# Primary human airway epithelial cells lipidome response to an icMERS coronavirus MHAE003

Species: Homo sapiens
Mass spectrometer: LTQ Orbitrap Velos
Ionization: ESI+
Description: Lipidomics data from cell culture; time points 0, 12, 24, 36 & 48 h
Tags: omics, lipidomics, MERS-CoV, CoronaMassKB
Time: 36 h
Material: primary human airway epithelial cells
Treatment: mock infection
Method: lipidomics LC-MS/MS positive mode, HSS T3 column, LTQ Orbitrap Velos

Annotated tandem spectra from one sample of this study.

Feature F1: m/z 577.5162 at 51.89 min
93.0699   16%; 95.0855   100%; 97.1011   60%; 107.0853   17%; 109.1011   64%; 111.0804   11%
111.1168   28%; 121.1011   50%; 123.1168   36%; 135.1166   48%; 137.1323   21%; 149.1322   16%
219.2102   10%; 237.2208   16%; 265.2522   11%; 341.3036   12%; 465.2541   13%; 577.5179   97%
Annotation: Ion formula C37H69O4+; adduct and structure open. Likely class: Glycerolipids.
Peaks:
  577.5179: C37H69O4+ (precursor)
  341.3036: C21H41O3+
  265.2522: C18H33O+
  237.2208: C16H29O+
  219.2102: C16H27+
  149.1322: C11H17+
  137.1323: C10H17+
  135.1166: C10H15+
  123.1168: C9H15+
  121.1011: C9H13+
  111.1168: C8H15+
  111.0804: C7H11O+
  109.1011: C8H13+
  107.0853: C8H11+
  97.1011: C7H13+
  95.0855: C7H11+
  93.0699: C7H9+

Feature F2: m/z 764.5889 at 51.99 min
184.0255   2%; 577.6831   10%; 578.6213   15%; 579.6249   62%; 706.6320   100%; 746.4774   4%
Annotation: Unassigned.

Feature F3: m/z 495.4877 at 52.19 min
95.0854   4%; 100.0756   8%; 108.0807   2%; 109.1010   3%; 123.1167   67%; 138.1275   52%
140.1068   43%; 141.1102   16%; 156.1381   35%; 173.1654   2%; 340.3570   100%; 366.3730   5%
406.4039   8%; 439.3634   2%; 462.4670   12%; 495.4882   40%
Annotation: Ion C31H63N2O2+, likely [M+H]+ of C31H62N2O2; structure open.
Chance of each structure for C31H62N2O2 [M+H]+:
  CCCCCCCCCCCCCCCCCCCCCC(=O)NC1CC(C)(C)N(O)C(C)(C)C1 (in silico) (0.22)
  other (0.78)
Peaks:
  495.4882: C31H63N2O2+ (precursor)
  406.4039: C27H52NO+
  366.3730: C24H48NO+
  340.3570: C22H46NO+
  156.1381: C9H18NO+
  140.1068: C8H14NO+
  138.1275: C9H16N+
  123.1167: C9H15+
  100.0756: C5H10NO+

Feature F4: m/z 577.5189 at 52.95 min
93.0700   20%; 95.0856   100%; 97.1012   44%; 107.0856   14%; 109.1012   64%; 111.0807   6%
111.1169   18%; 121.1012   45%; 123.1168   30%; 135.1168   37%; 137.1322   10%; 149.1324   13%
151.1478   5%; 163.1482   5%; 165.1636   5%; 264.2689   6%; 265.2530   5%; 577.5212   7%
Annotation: Ion formula C37H69O4+; adduct and structure open. Likely class: Glycerolipids.
Peaks:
  577.5212: C37H69O4+ (precursor)
  265.2530: C18H33O+
  165.1636: C12H21+
  163.1482: C12H19+
  151.1478: C11H19+
  149.1324: C11H17+
  137.1322: C10H17+
  135.1168: C10H15+
  123.1168: C9H15+
  121.1012: C9H13+
  111.1169: C8H15+
  111.0807: C7H11O+
  109.1012: C8H13+
  107.0856: C8H11+
  97.1012: C7H13+
  95.0856: C7H11+
  93.0700: C7H9+

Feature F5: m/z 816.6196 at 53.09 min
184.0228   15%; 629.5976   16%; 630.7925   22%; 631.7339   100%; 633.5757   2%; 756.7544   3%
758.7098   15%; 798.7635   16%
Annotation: No confident match or formula.

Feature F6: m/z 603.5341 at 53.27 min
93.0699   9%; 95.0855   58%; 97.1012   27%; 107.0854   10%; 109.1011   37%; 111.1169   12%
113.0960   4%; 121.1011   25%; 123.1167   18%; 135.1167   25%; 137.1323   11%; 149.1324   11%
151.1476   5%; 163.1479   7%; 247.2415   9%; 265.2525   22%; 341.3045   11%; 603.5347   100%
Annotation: Ion C39H71O4+, likely [M+H-H2O]+ of C39H72O5; structure open. Likely class: Glycerolipids.
Peaks:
  603.5347: C39H71O4+ (precursor)
  341.3045: C21H41O3+
  265.2525: C18H33O+
  247.2415: C18H31+
  163.1479: C12H19+
  151.1476: C11H19+
  149.1324: C11H17+
  137.1323: C10H17+
  135.1167: C10H15+
  123.1167: C9H15+
  121.1011: C9H13+
  113.0960: C7H13O+
  111.1169: C8H15+
  109.1011: C8H13+
  107.0854: C8H11+
  97.1012: C7H13+
  95.0855: C7H11+
  93.0699: C7H9+

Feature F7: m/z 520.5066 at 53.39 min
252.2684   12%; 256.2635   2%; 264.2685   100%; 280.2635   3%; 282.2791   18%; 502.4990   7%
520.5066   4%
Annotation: Level 3: Cer 18:1;O2/16:0 | C34H67NO3 | [M+H-H2O]+.
Peaks:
  520.5066: C34H66NO2+ (precursor)
  502.4990: C34H64NO+
  282.2791: C18H36NO+
  264.2685: C18H34N+
  252.2684: C17H34N+

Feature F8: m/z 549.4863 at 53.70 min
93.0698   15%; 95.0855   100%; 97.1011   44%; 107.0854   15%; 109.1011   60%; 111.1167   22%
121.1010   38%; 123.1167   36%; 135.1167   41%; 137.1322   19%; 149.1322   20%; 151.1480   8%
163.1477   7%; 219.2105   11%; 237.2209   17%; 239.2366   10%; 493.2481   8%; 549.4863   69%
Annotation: Ion C35H65O4+, likely [M+H-H2O]+ of C35H66O5; structure open. Likely class: Glycerolipids.
Peaks:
  549.4863: C35H65O4+ (precursor)
  239.2366: C16H31O+
  237.2209: C16H29O+
  219.2105: C16H27+
  163.1477: C12H19+
  151.1480: C11H19+
  149.1322: C11H17+
  137.1322: C10H17+
  135.1167: C10H15+
  123.1167: C9H15+
  121.1010: C9H13+
  111.1167: C8H15+
  109.1011: C8H13+
  107.0854: C8H11+
  97.1011: C7H13+
  95.0855: C7H11+
  93.0698: C7H9+
